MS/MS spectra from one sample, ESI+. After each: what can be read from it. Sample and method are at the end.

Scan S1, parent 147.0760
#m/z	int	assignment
84.044	1.000	C4H6NO+ (loss of CH5NO2)
130.050	0.798	C5H8NO3+ (loss of NH3)
86.060	0.179
101.071	0.059	C4H9N2O+ (loss of CH2O2)
100.076	0.053
147.076	0.043	C5H11N2O3+ (precursor)
Assignment: [M+H]+, C5H10N2O3, N=C(O)CCC(N)C(=O)O, Glutamine [level 2]. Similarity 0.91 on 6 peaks. Elutes at 1.5 min.

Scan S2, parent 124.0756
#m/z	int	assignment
124.076	1.000	C7H10NO+ (precursor)
82.065	0.482	C5H8N+ (loss of C2H2O)
97.076	0.324
81.070	0.295	C6H9+ (loss of HNCO)
63.044	0.209
96.068	0.205
61.040	0.201
79.054	0.185	C6H7+ (loss of CH3NO)
96.081	0.142	C6H10N+ (loss of CO)
96.044	0.138	C5H6NO+ (loss of C2H4)
Assignment: Ion formula C7H10NO+; adduct and structure open. Estimated probability 0.98. Elutes at 2.0 min.

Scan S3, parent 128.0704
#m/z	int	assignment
128.071	1.000	C6H10NO2+ (precursor)
82.065	0.778	C5H8N+ (loss of CH2O2)
85.065	0.365	C5H9O+ (loss of HNCO)
83.060	0.361
110.060	0.356	C6H8NO+ (loss of H2O)
86.060	0.322	C4H8NO+ (loss of C2H2O)
81.070	0.297
84.081	0.278	C5H10N+ (loss of CO2)
100.076	0.265	C5H10NO+ (loss of CO)
84.044	0.159	C4H6NO+ (loss of C2H4O)
Assignment: Ion formula C6H10NO2+; adduct and structure open. Estimated probability 1.00. Elutes at 1.1 min.
Candidates for C6H11NO3 [M+H-H2O]+, with the chance of each: Allysine, NC(CCCC=O)C(=O)O, p=0.14; something else, p=0.86

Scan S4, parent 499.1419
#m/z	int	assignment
204.069	1.000	C8H14NO3S+
232.064	0.615	C9H14NO4S+
144.048	0.421	C6H10NOS+
186.058	0.295	C8H12NO2S+
250.074	0.272	C9H16NO5S+
168.048	0.234	C8H10NOS+
118.032	0.207	C4H8NOS+
162.058	0.175	C6H12NO2S+
119.016	0.149	C4H7O2S+
146.027	0.133	C5H8NO2S+
Assignment: Ion formula C18H31N2O10S2+; adduct and structure open. Estimated probability 0.96. Elutes at 1.1 min.

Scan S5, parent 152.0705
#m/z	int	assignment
110.060	1.000	C6H8NO+ (loss of C2H2O)
152.071	0.390	C8H10NO2+ (precursor)
121.028	0.305	C7H5O2+ (loss of CH5N)
126.055	0.205	C6H8NO2+ (loss of C2H2)
134.060	0.198	C8H8NO+ (loss of H2O)
93.070	0.170	C7H9+ (loss of CHNO2)
107.049	0.154	C7H7O+ (loss of CH3NO)
107.085	0.147
124.076	0.125	C7H10NO+ (loss of CO)
86.060	0.104	C4H8NO+ (loss of C4H2O)
Assignment: Ion formula C8H10NO2+; adduct and structure open. Estimated probability 1.00. Elutes at 1.3 min.

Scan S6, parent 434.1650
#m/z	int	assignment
223.096	1.000	C12H15O4+
163.075	0.604	C10H11O2+
205.086	0.207	C12H13O3+
131.049	0.173	C9H7O+
137.059	0.073	C8H9O2+
61.040	0.072
254.100	0.046
224.100	0.045
177.091	0.044	C11H13O2+
85.029	0.042	C4H5O2+
Assignment: Likely formula C18H24O11 ([M+NH4]+, ion C18H28NO11+). Estimated probability 0.99. Elutes at 1.3 min.

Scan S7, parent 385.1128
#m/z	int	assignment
149.060	1.000	C9H9O2+
209.081	0.618	C11H13O4+ (loss of C6H8O6)
193.086	0.331	C11H13O3+ (loss of C6H8O7)
133.065	0.313	C9H9O+
191.070	0.277	C11H11O3+ (loss of C6H10O7)
123.044	0.122	C7H7O2+
131.049	0.121	C9H7O+
147.044	0.082	C9H7O2+
150.063	0.044
163.075	0.040	C10H11O2+
Assignment: Ion formula C17H21O10+; adduct and structure open. Estimated probability 0.99. Elutes at 2.0 min.

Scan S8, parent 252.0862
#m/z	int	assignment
105.033	1.000	C7H5O+ (loss of C5H9NO4)
177.055	0.610	C10H9O3+ (loss of C2H5NO2)
217.107	0.375
143.070	0.328	C7H11O3+ (loss of C5H3NO2)
145.028	0.265	C9H5O2+ (loss of C3H9NO3)
161.081	0.125
84.044	0.119	C4H6NO+ (loss of C8H8O4)
69.070	0.088	C5H9+ (loss of C7H5NO5)
130.050	0.087	C5H8NO3+ (loss of C7H6O2)
91.054	0.073	C7H7+ (loss of C5H7NO5)
Assignment: Likely formula C12H13NO5 ([M+H]+, ion C12H14NO5+). Estimated probability 0.98. Elutes at 1.9 min.
Candidates for C12H13NO5 [M+H]+, with the chance of each: Phenylacetylaspartic acid, O=C(O)CC(NC(=O)Cc1ccccc1)C(=O)O, p=0.20; Prolipyrone C, CC(=CC(=O)NCC(=O)O)c1ccc(C)c(=O)o1, p=0.04; N-feruloylglycine, COc1cc(C=CC(=O)NCC(=O)O)ccc1O, p=0.03; something else, p=0.73

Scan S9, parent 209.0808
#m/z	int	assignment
149.060	1.000	C9H9O2+ (loss of C2H4O2)
131.049	0.450	C9H7O+ (loss of C2H6O3)
123.044	0.202	C7H7O2+ (loss of C4H6O2)
162.055	0.172
98.060	0.140
163.123	0.132
191.105	0.119
166.996	0.118
147.044	0.085	C9H7O2+ (loss of C2H6O2)
145.101	0.083
Assignment: Ion formula C11H13O4+; adduct and structure open. Estimated probability 1.00. Elutes at 1.8 min.
Candidates for C11H12O4 [M+H]+, with the chance of each: 5-(3,4-Dihydroxybenzyl)-4,5-dihydrofuran-2(3H)-one, O=C1CCC(Cc2ccc(O)c(O)c2)O1, p=0.31; 5-(3,4-dihydroxyphenyl)pent-4-enoic acid, O=C(O)CCC=Cc1ccc(O)c(O)c1 (in silico), p=0.05; something else, p=0.64

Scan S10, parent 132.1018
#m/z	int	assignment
86.096	1.000	C5H12N+ (loss of CH2O2)
90.055	0.262	C3H8NO2+ (loss of C3H6)
69.070	0.076	C5H9+ (loss of CH5NO2)
105.070	0.070
103.054	0.048
132.102	0.045	C6H14NO2+ (precursor)
77.013	0.045
114.055	0.044
61.040	0.044
86.060	0.041	C4H8NO+ (loss of C2H6O)
Assignment: Likely formula C6H13NO2 ([M+H]+, ion C6H14NO2+). Estimated probability 0.94. Elutes at 2.0 min.
Candidates for C6H13NO2 [M+H]+, with the chance of each: Leucine, CC(C)CC(N)C(=O)O, p=0.13; Isoleucine, CCC(C)C(N)C(=O)O, p=0.06; something else, p=0.81

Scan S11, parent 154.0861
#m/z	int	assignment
154.086	1.000	C8H12NO2+ (precursor)
108.081	0.759	C7H10N+ (loss of CH2O2)
124.076	0.415	C7H10NO+ (loss of CH2O)
81.070	0.338	C6H9+ (loss of C2H3NO2)
136.076	0.298	C8H10NO+ (loss of H2O)
136.039	0.284
126.055	0.258	C6H8NO2+ (loss of C2H4)
135.091	0.232
110.060	0.212	C6H8NO+ (loss of C2H4O)
109.065	0.209	C7H9O+ (loss of CH3NO)
Assignment: Ion formula C8H12NO2+; adduct and structure open. Estimated probability 0.98. Elutes at 1.1 min.

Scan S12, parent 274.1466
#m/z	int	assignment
135.117	1.000	C10H15+ (loss of C3H9NO3S)
93.070	0.327	C7H9+ (loss of C6H15NO3S)
107.085	0.312	C8H11+ (loss of C5H13NO3S)
153.127	0.150	C10H17O+ (loss of C3H7NO2S)
95.085	0.118	C7H11+ (loss of C6H13NO3S)
122.027	0.067	C3H8NO2S+ (loss of C10H16O)
109.101	0.065	C8H13+ (loss of C5H11NO3S)
97.065	0.055	C6H9O+ (loss of C7H15NO2S)
136.120	0.043
Assignment: Ion formula C13H24NO3S+; adduct and structure open. Estimated probability 0.99. Elutes at 1.9 min.

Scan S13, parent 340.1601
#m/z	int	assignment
129.091	1.000	C7H13O2+
255.101	0.350
120.044	0.297
83.086	0.290	C6H11+
165.091	0.240	C10H13O2+ (loss of C3H13NO7)
111.080	0.202	C7H11O+
237.091	0.189
147.102	0.188	C7H15O3+ (loss of C6H11NO6)
141.018	0.118	C6H5O4+ (loss of C7H21NO5)
163.075	0.102	C10H11O2+ (loss of C3H15NO7)
Assignment: Ion formula C13H26NO9+; adduct and structure open. Estimated probability 0.99. Elutes at 1.8 min.

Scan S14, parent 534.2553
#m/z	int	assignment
188.070	1.000	C11H10NO2+
205.097	0.294	C11H13N2O2+
146.060	0.164	C9H8NO+
106.050	0.048	C3H8NO3+
189.074	0.045
Assignment: Ion formula C25H36N5O8+; adduct and structure open. Estimated probability 0.90. Elutes at 1.0 min.

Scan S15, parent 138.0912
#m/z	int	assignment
138.091	1.000	C8H12NO+ (precursor)
110.096	0.304	C7H12N+ (loss of CO)
93.070	0.131	C7H9+ (loss of CH3NO)
120.081	0.122	C8H10N+ (loss of H2O)
95.073	0.101
122.036	0.090
67.055	0.064	C5H7+ (loss of C3H5NO)
95.086	0.062	C7H11+ (loss of HNCO)
123.068	0.054	C7H9NO+•
121.039	0.053
Assignment: Ion formula C8H12NO+; adduct and structure open. Estimated probability 1.00. Elutes at 2.0 min.

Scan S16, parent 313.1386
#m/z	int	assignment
85.028	1.000	C4H5O2+
84.081	0.751	C5H10N+
161.107	0.660	C10H13N2+ (loss of C4H8O6)
267.133	0.524	C13H19N2O4+ (loss of CH2O2)
295.164	0.445
137.107	0.431	C8H13N2+ (loss of C6H8O6)
149.107	0.366	C9H13N2+ (loss of C5H8O6)
313.138	0.324	C14H21N2O6+ (precursor)
249.123	0.269	C13H17N2O3+ (loss of CH2O2 + H2O)
179.118	0.224	C10H15N2O+ (loss of C4H6O5)
Assignment: Ion formula probably C14H21N2O6+. Estimated probability 0.86. Elutes at 1.8 min.
Candidates, with the chance of each: Prulaurasin, N#CC(OC1OC(CO)C(O)C(O)C1O)c1ccccc1 as [M+NH4]+, p=0.26; Cc1cc(NC2OC(C)C(O)C(O)C2O)c([N+](=O)[O-])cc1C as [M+H]+, p=0.04; something else, p=0.70

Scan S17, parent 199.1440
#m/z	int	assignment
140.107	1.000	C8H14NO+ (loss of C2H5NO)
199.144	0.829	C10H19N2O2+ (precursor)
157.134	0.380	C8H17N2O+ (loss of C2H2O)
153.139	0.338	C9H17N2+ (loss of CH2O2)
140.071	0.198	C7H10NO2+ (loss of C3H9N)
98.060	0.125	C5H8NO+ (loss of C5H11NO)
135.080	0.107	C9H11O+ (loss of CH8N2O)
154.123	0.099	C9H16NO+ (loss of CH3NO)
171.088	0.083
93.070	0.079	C7H9+ (loss of C3H10N2O2)
Assignment: Ion formula C10H19N2O2+; adduct and structure open. Estimated probability 0.98. Elutes at 1.1 min.

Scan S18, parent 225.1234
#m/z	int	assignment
207.113	1.000	C11H15N2O2+ (loss of H2O)
162.091	0.733	C10H12NO+ (loss of CH5NO2)
225.124	0.649	C11H17N2O3+ (precursor)
179.118	0.360	C10H15N2O+ (loss of CH2O2)
149.023	0.148
161.108	0.110	C10H13N2+ (loss of CH2O2 + H2O)
149.107	0.102	C9H13N2+ (loss of C2H4O3)
91.054	0.096	C7H7+ (loss of C4H10N2O3)
161.096	0.085
189.104	0.080
Assignment: Likely formula C11H16N2O3 ([M+H]+, ion C11H17N2O3+). Estimated probability 0.75. Elutes at 2.0 min.

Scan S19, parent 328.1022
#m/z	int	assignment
152.071	1.000	C8H10NO2+ (loss of C6H8O6)
99.044	0.355
85.028	0.341	C4H5O2+
139.075	0.125
110.060	0.101	C6H8NO+
167.070	0.080
73.029	0.066	C3H5O2+
60.081	0.060
141.018	0.047	C6H5O4+ (loss of C8H13NO4)
121.065	0.045
Assignment: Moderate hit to Acetaminophen glucuronide, CC(=O)Nc1ccc(OC2OC(C(=O)O)C(O)C(O)C2O)cc1; C14H17NO8 as [M+H]+. The formula is firmer than the structure. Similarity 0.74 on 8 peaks. Elutes at 2.1 min.

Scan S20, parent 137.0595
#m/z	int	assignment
109.065	1.000	C7H9O+ (loss of CO)
91.054	0.702	C7H7+ (loss of CH2O2)
81.070	0.650	C6H9+ (loss of C2O2)
137.060	0.621	C8H9O2+ (precursor)
120.044	0.586
110.060	0.278
79.054	0.213	C6H7+ (loss of C2H2O2)
119.049	0.202	C8H7O+ (loss of H2O)
67.055	0.174	C5H7+ (loss of C3H2O2)
55.018	0.171	C3H3O+ (loss of C5H6O)
Assignment: Ion formula C8H9O2+; adduct and structure open. Estimated probability 1.00. Elutes at 1.1 min.

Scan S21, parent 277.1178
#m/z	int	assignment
91.054	1.000	C7H7+ (loss of C7H10N2O4)
159.076	0.659	C6H11N2O3+ (loss of C8H6O)
70.065	0.504	C4H8N+
113.071	0.448	C5H9N2O+ (loss of C9H8O3)
114.055	0.342	C5H8NO2+ (loss of C9H9NO2)
115.087	0.193	C5H11N2O+ (loss of C9H6O3)
61.040	0.145
156.076	0.076
188.070	0.074	C11H10NO2+ (loss of C3H7NO2)
100.021	0.063
Assignment: Ion formula C14H17N2O4+; adduct and structure open. Estimated probability 0.95. Elutes at 2.1 min.

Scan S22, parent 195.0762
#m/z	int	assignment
149.071	1.000	C8H9N2O+ (loss of CH2O2)
91.054	0.725	C7H7+ (loss of C2H4N2O3)
138.055	0.573	C7H8NO2+ (loss of C2H3NO)
76.039	0.432	C2H6NO2+ (loss of C7H5NO)
110.060	0.424	C6H8NO+ (loss of C3H3NO2)
177.054	0.412
145.028	0.282
195.075	0.255	C9H11N2O3+ (precursor)
120.044	0.244	C7H6NO+ (loss of C2H5NO2)
89.060	0.199
Assignment: Ion formula C9H11N2O3+; adduct and structure open. Estimated probability 1.00. Elutes at 1.7 min.

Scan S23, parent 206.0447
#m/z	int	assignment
178.050	1.000	C9H8NO3+ (loss of CO)
206.045	0.896	C10H8NO4+ (precursor)
188.070	0.457
146.060	0.416
147.092	0.148
163.003	0.143
189.074	0.102
84.960	0.093
147.063	0.076
144.081	0.064
Assignment: Likely formula C10H7NO4 ([M+H]+, ion C10H8NO4+). Estimated probability 0.97. Elutes at 1.1 min.
Candidates for C10H7NO4 [M+H]+, with the chance of each: xanthurenic acid, O=C(O)c1cc(O)c2cccc(O)c2n1, p=0.22; 6-hydroxykynurenic acid, O=C(O)c1cc(=O)c2cc(O)ccc2[nH]1, p=0.04; something else, p=0.74

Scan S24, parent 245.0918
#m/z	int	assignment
130.050	1.000	C5H8NO3+ (loss of C8H5N)
86.096	0.764
84.081	0.752
157.076	0.711	C10H9N2+ (loss of C3H4O3)
147.076	0.368
129.066	0.349	C5H9N2O2+ (loss of C8H4O)
182.154	0.302
84.045	0.245	C4H6NO+ (loss of C9H7NO2)
158.060	0.245	C10H8NO+ (loss of C3H5NO2)
85.028	0.199	C4H5O2+ (loss of C9H8N2O)
Assignment: Ion formula C13H13N2O3+; adduct and structure open. Estimated probability 0.93. Elutes at 2.0 min.

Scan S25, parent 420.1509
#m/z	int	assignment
209.081	1.000	C11H13O4+
149.060	0.738	C9H9O2+
61.040	0.523
188.071	0.286	C11H10NO2+
191.070	0.246	C11H11O3+
165.091	0.129	C10H13O2+
123.044	0.100	C7H7O2+
205.097	0.085
131.049	0.069	C9H7O+
146.060	0.067
Assignment: Ion formula C17H26NO11+; adduct and structure open. Estimated probability 0.95. Elutes at 1.0 min.

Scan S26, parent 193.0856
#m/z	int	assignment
133.065	1.000	C9H9O+ (loss of C2H4O2)
133.101	0.213
69.070	0.173	C5H9+ (loss of C6H4O3)
107.049	0.161	C7H7O+ (loss of C4H6O2)
91.054	0.136	C7H7+ (loss of C4H6O3)
175.078	0.124
89.964	0.107
115.075	0.103
105.070	0.097	C8H9+ (loss of C3H4O3)
149.996	0.089
Assignment: Ion formula C11H13O3+; adduct and structure open. Estimated probability 1.00. Elutes at 2.0 min.

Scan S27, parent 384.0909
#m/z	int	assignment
162.055	1.000	C9H8NO2+
208.060	0.304	C10H10NO4+ (loss of C6H8O6)
190.050	0.263	C10H8NO3+ (loss of C6H10O7)
61.040	0.101
289.037	0.094
85.028	0.083	C4H5O2+
141.018	0.075	C6H5O4+
131.050	0.053	C9H7O+
163.059	0.053
113.023	0.048	C5H5O3+
Assignment: Likely formula C16H17NO10 ([M+H]+, ion C16H18NO10+). Estimated probability 0.96. Elutes at 1.1 min.

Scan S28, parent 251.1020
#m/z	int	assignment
91.054	1.000	C7H7+ (loss of C5H8N2O4)
122.027	0.755
137.060	0.697	C8H9O2+ (loss of C4H6N2O2)
234.112	0.620
105.033	0.565	C7H5O+ (loss of C5H10N2O3)
188.107	0.528
120.081	0.470	C8H10N+ (loss of C4H5NO4)
88.039	0.362	C3H6NO2+ (loss of C9H9NO2)
166.086	0.324	C9H12NO2+ (loss of C3H3NO2)
177.054	0.324	C10H9O3+ (loss of C2H6N2O)
Assignment: Likely formula C12H14N2O4 ([M+H]+, ion C12H15N2O4+). Class: Carboxylic acids and derivatives. Estimated probability 0.93. Elutes at 1.2 min.
Candidates for C12H14N2O4 [M+H]+, with the chance of each: 4-amino-4-oxo-2-[(2-phenylacetyl)amino]butanoic acid, NC(=O)CC(NC(=O)Cc1ccccc1)C(=O)O, p=0.47; 2-amino-4-oxo-4-[(2-phenylacetyl)amino]butanoic acid, NC(CC(=O)NC(=O)Cc1ccccc1)C(=O)O, p=0.04; something else, p=0.49

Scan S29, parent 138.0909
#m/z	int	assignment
138.091	1.000	C8H12NO+ (precursor)
110.096	0.377	C7H12N+ (loss of CO)
93.070	0.204	C7H9+ (loss of CH3NO)
120.081	0.157	C8H10N+ (loss of H2O)
121.040	0.130
95.073	0.128
122.060	0.076	C7H8NO+ (loss of CH4)
110.060	0.072	C6H8NO+ (loss of C2H4)
95.085	0.067	C7H11+ (loss of HNCO)
121.065	0.064	C8H9O+ (loss of NH3)
Assignment: Ion formula C8H12NO+; adduct and structure open. Estimated probability 1.00. Elutes at 1.4 min.

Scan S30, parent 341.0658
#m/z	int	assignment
114.037	1.000	C5H8NS+
178.035	0.639	C6H12NOS2+ (loss of C5H9NO3S)
162.055	0.202	C9H8NO2+ (loss of C2H13NO2S3)
163.058	0.128	C10H11S+ (loss of CH10N2O4S2)
164.061	0.107
130.050	0.087	C5H8NO3+
119.053	0.086	C5H11OS+
120.045	0.074	C7H6NO+
85.028	0.072	C4H5O2+
212.024	0.058	C6H14NOS3+ (loss of C5H7NO3)
Assignment: Likely formula C11H20N2O4S3 ([M+H]+, ion C11H21N2O4S3+). Estimated probability 0.98. Elutes at 2.1 min.
Candidates for C11H20N2O4S3 [M+H]+, with the chance of each: Thujan-3-ol, CC(=O)NC(CSC(S)=NCCCC[S+](C)[O-])C(=O)O, p=0.49; something else, p=0.51

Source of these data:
Organism or sample type: Homo sapiens
Acquired on: Q Exactive
Study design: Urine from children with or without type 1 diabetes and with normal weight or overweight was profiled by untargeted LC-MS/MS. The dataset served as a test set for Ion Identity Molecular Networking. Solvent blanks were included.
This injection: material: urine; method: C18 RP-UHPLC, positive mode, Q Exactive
Study: IIN - Seed Urine Data
